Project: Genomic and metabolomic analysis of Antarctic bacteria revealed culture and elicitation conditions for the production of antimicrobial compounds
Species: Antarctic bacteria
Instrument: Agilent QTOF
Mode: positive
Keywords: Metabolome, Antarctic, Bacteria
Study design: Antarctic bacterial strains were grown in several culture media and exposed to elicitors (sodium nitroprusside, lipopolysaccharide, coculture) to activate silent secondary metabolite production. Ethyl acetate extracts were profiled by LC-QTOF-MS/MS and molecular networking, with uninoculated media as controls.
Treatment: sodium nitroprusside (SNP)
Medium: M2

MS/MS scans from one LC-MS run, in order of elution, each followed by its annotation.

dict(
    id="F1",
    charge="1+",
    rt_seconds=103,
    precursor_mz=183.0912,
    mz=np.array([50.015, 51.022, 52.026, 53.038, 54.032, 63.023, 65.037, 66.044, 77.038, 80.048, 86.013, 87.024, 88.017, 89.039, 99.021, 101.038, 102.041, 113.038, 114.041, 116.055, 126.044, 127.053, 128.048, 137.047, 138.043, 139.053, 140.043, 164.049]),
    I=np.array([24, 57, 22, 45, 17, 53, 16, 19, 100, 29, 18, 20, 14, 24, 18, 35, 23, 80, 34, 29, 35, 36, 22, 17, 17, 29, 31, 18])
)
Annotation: Ion C12H11N2+, likely [M+H]+ of C12H10N2; structure open. (p = 0.95).
Candidates for C12H10N2 [M+H]+, with the chance of each: 5,10-dihydrophenazine, c1ccc2c(c1)Nc1ccccc1N2 (7%) | 9H-carbazol-3-amine, Nc1ccc2[nH]c3ccccc3c2c1 (5%) | none of these (88%)
Assigned peaks: 51.022 C4H3+ | 53.038 C4H5+ | 54.032 C3H4N+ | 63.023 C5H3+ | 65.037 C5H5+ | 77.038 C6H5+ | 80.048 C5H6N+ | 89.039 C7H5+ | 101.038 C8H5+ | 113.038 C9H5+ | 127.053 C10H7+ | 128.048 C9H6N+ | 139.053 C11H7+

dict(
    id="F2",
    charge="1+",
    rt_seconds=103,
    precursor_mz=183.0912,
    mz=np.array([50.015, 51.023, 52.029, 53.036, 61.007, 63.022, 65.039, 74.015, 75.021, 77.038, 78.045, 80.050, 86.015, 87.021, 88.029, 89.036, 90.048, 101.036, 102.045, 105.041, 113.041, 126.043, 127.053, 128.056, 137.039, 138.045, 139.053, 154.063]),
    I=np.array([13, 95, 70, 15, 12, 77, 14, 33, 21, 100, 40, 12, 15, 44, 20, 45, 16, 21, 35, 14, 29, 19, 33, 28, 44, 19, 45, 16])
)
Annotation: Ion C12H11N2+, likely [M+H]+ of C12H10N2; structure open. (p = 0.96).
Candidates for C12H10N2 [M+H]+, with the chance of each: 5,10-dihydrophenazine, c1ccc2c(c1)Nc1ccccc1N2 (7%) | 9H-carbazol-3-amine, Nc1ccc2[nH]c3ccccc3c2c1 (5%) | none of these (88%)
Assigned peaks: 51.023 C4H3+ | 63.022 C5H3+ | 65.039 C5H5+ | 77.038 C6H5+ | 127.053 C10H7+ | 139.053 C11H7+ | 154.063 C11H8N+

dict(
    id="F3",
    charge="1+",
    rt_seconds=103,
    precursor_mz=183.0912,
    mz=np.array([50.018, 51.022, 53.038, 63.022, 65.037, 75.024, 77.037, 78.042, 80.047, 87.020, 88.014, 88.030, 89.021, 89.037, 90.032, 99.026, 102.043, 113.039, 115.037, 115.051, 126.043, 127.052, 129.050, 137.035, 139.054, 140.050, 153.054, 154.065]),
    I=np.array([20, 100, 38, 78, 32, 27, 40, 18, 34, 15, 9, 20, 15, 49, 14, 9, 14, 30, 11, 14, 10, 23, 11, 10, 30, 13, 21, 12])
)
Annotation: Ion C12H11N2+, likely [M+H]+ of C12H10N2; structure open. (p = 0.95).
Candidates for C12H10N2 [M+H]+, with the chance of each: 5,10-dihydrophenazine, c1ccc2c(c1)Nc1ccccc1N2 (20%) | 9H-carbazol-3-amine, Nc1ccc2[nH]c3ccccc3c2c1 (5%) | none of these (75%)
Assigned peaks: 51.022 C4H3+ | 53.038 C4H5+ | 63.022 C5H3+ | 65.037 C5H5+ | 77.037 C6H5+ | 89.037 C7H5+ | 113.039 C9H5+ | 139.054 C11H7+ | 140.050 C10H6N+ | 154.065 C11H8N+

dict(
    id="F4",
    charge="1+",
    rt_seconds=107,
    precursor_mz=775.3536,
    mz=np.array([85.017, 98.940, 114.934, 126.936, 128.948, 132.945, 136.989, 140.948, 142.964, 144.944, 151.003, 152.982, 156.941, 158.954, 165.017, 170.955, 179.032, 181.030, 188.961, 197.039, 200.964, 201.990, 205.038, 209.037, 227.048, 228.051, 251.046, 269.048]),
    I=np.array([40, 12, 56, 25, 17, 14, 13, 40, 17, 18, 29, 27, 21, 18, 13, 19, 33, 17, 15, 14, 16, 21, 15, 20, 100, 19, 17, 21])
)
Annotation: Not annotated.

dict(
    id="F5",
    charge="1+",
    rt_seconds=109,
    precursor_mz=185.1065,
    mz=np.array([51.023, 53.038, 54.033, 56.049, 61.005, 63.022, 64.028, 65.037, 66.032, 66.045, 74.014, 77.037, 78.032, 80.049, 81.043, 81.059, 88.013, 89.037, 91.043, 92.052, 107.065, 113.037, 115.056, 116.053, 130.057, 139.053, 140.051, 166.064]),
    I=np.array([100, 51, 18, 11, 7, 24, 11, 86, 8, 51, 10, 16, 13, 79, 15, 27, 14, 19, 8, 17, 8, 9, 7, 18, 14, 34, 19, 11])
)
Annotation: Ion C12H13N2+, likely [M+H]+ of C12H12N2; structure open. (p = 0.95).
Assigned peaks: 51.023 C4H3+ | 53.038 C4H5+ | 54.033 C3H4N+ | 56.049 C3H6N+ | 63.022 C5H3+ | 65.037 C5H5+ | 77.037 C6H5+ | 80.049 C5H6N+ | 81.043 C4H5N2+ | 89.037 C7H5+ | 113.037 C9H5+ | 139.053 C11H7+

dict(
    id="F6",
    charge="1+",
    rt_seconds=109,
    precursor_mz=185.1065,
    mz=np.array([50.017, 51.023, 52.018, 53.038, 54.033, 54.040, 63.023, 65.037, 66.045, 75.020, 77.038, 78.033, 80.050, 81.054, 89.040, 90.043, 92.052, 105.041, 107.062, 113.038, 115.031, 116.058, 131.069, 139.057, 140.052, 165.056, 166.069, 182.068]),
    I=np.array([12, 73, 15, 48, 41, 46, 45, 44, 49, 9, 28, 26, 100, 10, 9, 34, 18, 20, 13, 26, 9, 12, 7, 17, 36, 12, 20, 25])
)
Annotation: Ion C12H13N2+, likely [M+H]+ of C12H12N2; structure open. (p = 0.97).
Assigned peaks: 51.023 C4H3+ | 52.018 C3H2N+ | 53.038 C4H5+ | 54.033 C3H4N+ | 63.023 C5H3+ | 77.038 C6H5+ | 78.033 C5H4N+ | 80.050 C5H6N+ | 89.040 C7H5+ | 113.038 C9H5+

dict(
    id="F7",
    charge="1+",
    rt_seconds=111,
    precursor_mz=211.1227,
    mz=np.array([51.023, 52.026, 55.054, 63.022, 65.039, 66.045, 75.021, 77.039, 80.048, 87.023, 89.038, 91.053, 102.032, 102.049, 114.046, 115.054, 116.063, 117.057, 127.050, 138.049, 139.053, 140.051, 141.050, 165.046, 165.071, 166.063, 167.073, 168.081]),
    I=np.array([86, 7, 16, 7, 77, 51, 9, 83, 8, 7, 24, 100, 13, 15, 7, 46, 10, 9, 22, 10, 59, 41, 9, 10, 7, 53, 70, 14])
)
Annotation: Ion C14H15N2+, likely [M+H]+ of C14H14N2; structure open. (p = 0.88).
Candidates for C14H14N2 [M+H]+, with the chance of each: N,N-diphenylaziridin-1-amine, c1ccc(N(c2ccccc2)N2CC2)cc1 (7%) | 2-ethenyl-1,1-diphenylhydrazine, C=CNN(c1ccccc1)c1ccccc1 (5%) | none of these (88%)
Assigned peaks: 51.023 C4H3+ | 55.054 C4H7+ | 63.022 C5H3+ | 65.039 C5H5+ | 77.039 C6H5+ | 80.048 C5H6N+ | 89.038 C7H5+ | 91.053 C7H7+ | 115.054 C9H7+ | 139.053 C11H7+ | 165.071 C13H9+ | 168.081 C12H10N+

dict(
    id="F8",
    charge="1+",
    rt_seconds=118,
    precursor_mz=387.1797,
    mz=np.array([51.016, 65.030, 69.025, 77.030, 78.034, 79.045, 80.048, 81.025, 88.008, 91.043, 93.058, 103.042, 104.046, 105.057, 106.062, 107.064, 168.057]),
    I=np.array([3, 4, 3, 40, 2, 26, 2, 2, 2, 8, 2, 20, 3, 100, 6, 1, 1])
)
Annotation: Unknown.

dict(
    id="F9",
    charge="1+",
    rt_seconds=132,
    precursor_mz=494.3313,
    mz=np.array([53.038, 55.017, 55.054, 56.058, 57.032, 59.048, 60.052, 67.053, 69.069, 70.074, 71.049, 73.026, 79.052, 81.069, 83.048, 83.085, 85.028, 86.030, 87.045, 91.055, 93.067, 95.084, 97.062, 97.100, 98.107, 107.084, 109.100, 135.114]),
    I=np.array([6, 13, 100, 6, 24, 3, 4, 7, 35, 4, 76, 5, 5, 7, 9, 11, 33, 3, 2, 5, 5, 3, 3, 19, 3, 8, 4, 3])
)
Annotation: Ion C24H48NO9+, likely [M+NH4]+ of C24H44O9; structure open. (p = 0.98).
Assigned peaks: 53.038 C4H5+ | 55.017 C3H3O+ | 55.054 C4H7+ | 57.032 C3H5O+ | 67.053 C5H7+ | 69.069 C5H9+ | 71.049 C4H7O+ | 81.069 C6H9+ | 83.048 C5H7O+ | 83.085 C6H11+ | 85.028 C4H5O2+ | 91.055 C7H7+ | 97.100 C7H13+ | 107.084 C8H11+ | 109.100 C8H13+

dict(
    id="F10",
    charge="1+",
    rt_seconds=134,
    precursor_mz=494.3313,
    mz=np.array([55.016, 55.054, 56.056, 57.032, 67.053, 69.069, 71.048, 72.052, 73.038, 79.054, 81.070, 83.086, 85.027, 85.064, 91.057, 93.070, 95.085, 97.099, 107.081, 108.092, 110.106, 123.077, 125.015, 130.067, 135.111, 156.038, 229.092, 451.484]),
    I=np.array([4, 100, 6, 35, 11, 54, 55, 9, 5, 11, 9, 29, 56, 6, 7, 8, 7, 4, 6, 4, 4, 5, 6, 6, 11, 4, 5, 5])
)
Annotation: Ion C24H48NO9+, likely [M+NH4]+ of C24H44O9; structure open. (p = 0.95).
Assigned peaks: 55.054 C4H7+ | 57.032 C3H5O+ | 67.053 C5H7+ | 69.069 C5H9+ | 71.048 C4H7O+ | 79.054 C6H7+ | 81.070 C6H9+ | 83.086 C6H11+ | 85.027 C4H5O2+ | 85.064 C5H9O+ | 93.070 C7H9+ | 95.085 C7H11+ | 229.092 C7H17O8+

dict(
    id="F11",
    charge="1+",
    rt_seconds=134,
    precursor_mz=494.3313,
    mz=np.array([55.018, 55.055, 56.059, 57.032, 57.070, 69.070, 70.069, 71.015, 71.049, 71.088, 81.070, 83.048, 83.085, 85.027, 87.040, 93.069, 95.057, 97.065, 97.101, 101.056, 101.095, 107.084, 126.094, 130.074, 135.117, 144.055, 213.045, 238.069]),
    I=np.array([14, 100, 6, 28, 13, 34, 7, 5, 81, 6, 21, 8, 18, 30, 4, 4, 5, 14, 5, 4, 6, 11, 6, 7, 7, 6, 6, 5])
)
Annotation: Ion C24H48NO9+, likely [M+NH4]+ of C24H44O9; structure open. (p = 0.95).
Assigned peaks: 55.018 C3H3O+ | 55.055 C4H7+ | 57.032 C3H5O+ | 57.070 C4H9+ | 69.070 C5H9+ | 71.049 C4H7O+ | 81.070 C6H9+ | 83.048 C5H7O+ | 83.085 C6H11+ | 85.027 C4H5O2+ | 93.069 C7H9+ | 97.065 C6H9O+ | 97.101 C7H13+ | 101.095 C6H13O+ | 107.084 C8H11+ | 135.117 C10H15+ | 238.069 C11H12NO5+

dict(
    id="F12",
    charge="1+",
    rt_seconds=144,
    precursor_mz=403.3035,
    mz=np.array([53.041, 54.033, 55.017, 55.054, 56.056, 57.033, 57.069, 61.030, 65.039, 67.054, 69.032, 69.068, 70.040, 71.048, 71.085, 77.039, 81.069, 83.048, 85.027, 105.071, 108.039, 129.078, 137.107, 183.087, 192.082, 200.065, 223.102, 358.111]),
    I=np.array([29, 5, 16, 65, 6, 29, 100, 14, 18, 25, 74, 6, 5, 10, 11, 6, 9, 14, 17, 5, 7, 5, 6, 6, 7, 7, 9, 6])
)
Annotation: Ion C22H43O6+, likely [M+H]+ of C22H42O6; structure open. (p = 1.00).
Candidates for C22H42O6 [M+H]+, with the chance of each: Span 40, CCCCCCCCCCCCCCCC(=O)OCC(O)C1OCC(O)C1O (44%) | none of these (56%)
Assigned peaks: 55.017 C3H3O+ | 55.054 C4H7+ | 57.033 C3H5O+ | 57.069 C4H9+ | 65.039 C5H5+ | 67.054 C5H7+ | 69.032 C4H5O+ | 71.048 C4H7O+ | 71.085 C5H11+ | 77.039 C6H5+ | 81.069 C6H9+ | 83.048 C5H7O+ | 85.027 C4H5O2+ | 105.071 C8H9+ | 183.087 C6H15O6+

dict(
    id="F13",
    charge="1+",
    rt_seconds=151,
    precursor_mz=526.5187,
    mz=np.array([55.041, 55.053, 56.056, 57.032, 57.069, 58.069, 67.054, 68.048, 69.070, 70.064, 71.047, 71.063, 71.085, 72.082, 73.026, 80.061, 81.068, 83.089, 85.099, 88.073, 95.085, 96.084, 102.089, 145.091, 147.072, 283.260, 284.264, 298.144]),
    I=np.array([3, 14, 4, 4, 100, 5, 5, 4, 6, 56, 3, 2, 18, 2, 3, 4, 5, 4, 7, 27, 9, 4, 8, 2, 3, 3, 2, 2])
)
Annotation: Composition C33H68NO3+; not identified further. (p = 0.96).
Assigned peaks: 55.053 C4H7+ | 57.032 C3H5O+ | 57.069 C4H9+ | 67.054 C5H7+ | 69.070 C5H9+ | 71.085 C5H11+ | 81.068 C6H9+ | 95.085 C7H11+

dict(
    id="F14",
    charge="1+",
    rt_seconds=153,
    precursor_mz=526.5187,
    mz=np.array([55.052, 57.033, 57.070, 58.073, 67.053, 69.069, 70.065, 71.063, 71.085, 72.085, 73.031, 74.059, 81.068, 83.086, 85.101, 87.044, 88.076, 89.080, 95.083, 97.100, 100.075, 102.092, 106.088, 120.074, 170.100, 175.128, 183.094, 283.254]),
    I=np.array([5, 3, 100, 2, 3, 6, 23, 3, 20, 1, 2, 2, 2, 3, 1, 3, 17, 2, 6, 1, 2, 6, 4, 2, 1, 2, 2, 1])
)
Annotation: Composition C33H68NO3+; not identified further. (p = 0.96).
Assigned peaks: 55.052 C4H7+ | 57.070 C4H9+ | 69.069 C5H9+ | 71.085 C5H11+

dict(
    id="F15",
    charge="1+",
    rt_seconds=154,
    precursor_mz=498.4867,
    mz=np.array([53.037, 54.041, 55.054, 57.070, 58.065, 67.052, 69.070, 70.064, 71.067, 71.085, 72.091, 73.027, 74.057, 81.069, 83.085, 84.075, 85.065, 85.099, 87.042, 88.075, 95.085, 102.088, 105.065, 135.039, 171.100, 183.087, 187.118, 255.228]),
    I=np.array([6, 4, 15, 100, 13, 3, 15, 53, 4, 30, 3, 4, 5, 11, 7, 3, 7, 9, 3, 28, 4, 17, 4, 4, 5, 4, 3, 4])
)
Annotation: Composition C31H64NO3+; not identified further. (p = 0.93).
Assigned peaks: 53.037 C4H5+ | 55.054 C4H7+ | 57.070 C4H9+ | 69.070 C5H9+ | 71.085 C5H11+ | 73.027 C3H5O2+ | 81.069 C6H9+ | 83.085 C6H11+ | 85.065 C5H9O+ | 85.099 C6H13+ | 95.085 C7H11+ | 171.100 C9H15O3+

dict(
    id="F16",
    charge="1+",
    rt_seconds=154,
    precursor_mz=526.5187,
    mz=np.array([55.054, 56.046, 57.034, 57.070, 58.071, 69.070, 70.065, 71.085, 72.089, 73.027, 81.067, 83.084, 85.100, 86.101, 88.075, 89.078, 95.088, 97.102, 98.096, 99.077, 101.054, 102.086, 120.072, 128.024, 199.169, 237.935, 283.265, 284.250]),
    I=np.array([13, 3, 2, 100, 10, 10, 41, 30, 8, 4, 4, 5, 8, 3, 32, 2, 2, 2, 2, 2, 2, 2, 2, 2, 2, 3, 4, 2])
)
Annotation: Composition C33H68NO3+; not identified further. (p = 0.96).
Assigned peaks: 55.054 C4H7+ | 57.070 C4H9+ | 69.070 C5H9+ | 71.085 C5H11+ | 83.084 C6H11+ | 85.100 C6H13+ | 283.265 C18H35O2+

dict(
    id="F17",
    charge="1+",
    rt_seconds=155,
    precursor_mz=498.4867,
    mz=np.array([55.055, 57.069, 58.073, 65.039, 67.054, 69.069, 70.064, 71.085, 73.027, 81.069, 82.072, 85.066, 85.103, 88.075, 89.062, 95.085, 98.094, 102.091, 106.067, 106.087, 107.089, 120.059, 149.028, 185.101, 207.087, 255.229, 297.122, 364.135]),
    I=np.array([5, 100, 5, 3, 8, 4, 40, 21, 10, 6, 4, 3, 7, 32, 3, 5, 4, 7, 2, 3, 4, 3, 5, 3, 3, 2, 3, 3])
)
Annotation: Composition C31H64NO3+; not identified further. (p = 0.93).
Assigned peaks: 55.055 C4H7+ | 57.069 C4H9+ | 67.054 C5H7+ | 71.085 C5H11+ | 73.027 C3H5O2+ | 81.069 C6H9+ | 95.085 C7H11+

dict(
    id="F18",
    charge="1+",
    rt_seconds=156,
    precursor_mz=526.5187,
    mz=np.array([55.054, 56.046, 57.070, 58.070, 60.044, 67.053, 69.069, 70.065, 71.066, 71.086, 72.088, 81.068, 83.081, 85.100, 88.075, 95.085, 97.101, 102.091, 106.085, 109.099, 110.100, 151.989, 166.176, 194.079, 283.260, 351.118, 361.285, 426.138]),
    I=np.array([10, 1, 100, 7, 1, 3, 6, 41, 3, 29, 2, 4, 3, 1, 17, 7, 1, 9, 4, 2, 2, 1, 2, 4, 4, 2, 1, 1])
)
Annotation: Composition C33H68NO3+; not identified further. (p = 0.96).
Assigned peaks: 55.054 C4H7+ | 57.070 C4H9+ | 69.069 C5H9+ | 71.086 C5H11+ | 95.085 C7H11+

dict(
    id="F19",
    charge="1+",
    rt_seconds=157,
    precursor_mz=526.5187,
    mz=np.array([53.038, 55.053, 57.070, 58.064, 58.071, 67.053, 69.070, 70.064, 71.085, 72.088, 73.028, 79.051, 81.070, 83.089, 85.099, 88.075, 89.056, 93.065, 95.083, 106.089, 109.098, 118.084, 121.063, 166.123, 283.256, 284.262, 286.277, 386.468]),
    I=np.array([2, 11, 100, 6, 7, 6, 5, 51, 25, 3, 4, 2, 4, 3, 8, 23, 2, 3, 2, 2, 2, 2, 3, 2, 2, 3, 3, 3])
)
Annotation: Composition C33H68NO3+; not identified further. (p = 0.96).
Assigned peaks: 55.053 C4H7+ | 57.070 C4H9+ | 67.053 C5H7+ | 69.070 C5H9+ | 71.085 C5H11+ | 81.070 C6H9+

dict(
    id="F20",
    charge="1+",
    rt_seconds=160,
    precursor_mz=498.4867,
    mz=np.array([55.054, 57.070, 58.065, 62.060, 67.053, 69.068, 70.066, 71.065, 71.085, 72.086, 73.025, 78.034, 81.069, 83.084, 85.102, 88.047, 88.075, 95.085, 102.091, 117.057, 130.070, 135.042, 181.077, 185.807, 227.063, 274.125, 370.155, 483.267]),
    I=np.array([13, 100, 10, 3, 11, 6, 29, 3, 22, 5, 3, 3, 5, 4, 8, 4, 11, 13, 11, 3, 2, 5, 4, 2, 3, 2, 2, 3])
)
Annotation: Composition C31H64NO3+; not identified further. (p = 0.93).
Assigned peaks: 55.054 C4H7+ | 57.070 C4H9+ | 67.053 C5H7+ | 71.085 C5H11+ | 81.069 C6H9+ | 85.102 C6H13+ | 95.085 C7H11+

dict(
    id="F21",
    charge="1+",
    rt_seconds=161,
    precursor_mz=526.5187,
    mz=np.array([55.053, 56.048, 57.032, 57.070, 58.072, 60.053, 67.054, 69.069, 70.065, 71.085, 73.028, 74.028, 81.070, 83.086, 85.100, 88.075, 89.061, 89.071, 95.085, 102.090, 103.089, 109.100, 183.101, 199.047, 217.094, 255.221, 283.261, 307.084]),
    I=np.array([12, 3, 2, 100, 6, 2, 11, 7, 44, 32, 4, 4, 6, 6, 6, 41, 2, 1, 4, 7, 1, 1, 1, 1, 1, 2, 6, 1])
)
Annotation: Composition C33H68NO3+; not identified further. (p = 0.96).
Assigned peaks: 55.053 C4H7+ | 57.070 C4H9+ | 67.054 C5H7+ | 69.069 C5H9+ | 71.085 C5H11+ | 81.070 C6H9+ | 83.086 C6H11+ | 85.100 C6H13+ | 95.085 C7H11+ | 283.261 C18H35O2+

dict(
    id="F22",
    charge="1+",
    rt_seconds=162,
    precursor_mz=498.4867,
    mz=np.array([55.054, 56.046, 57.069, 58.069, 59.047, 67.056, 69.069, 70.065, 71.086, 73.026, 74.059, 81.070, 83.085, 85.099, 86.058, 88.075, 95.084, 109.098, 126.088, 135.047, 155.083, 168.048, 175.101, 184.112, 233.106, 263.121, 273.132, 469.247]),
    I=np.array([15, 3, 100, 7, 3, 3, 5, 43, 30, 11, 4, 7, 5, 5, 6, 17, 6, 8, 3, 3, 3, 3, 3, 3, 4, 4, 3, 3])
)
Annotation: Composition C31H64NO3+; not identified further. (p = 0.93).
Assigned peaks: 55.054 C4H7+ | 57.069 C4H9+ | 69.069 C5H9+ | 71.086 C5H11+ | 81.070 C6H9+ | 83.085 C6H11+ | 85.099 C6H13+ | 95.084 C7H11+
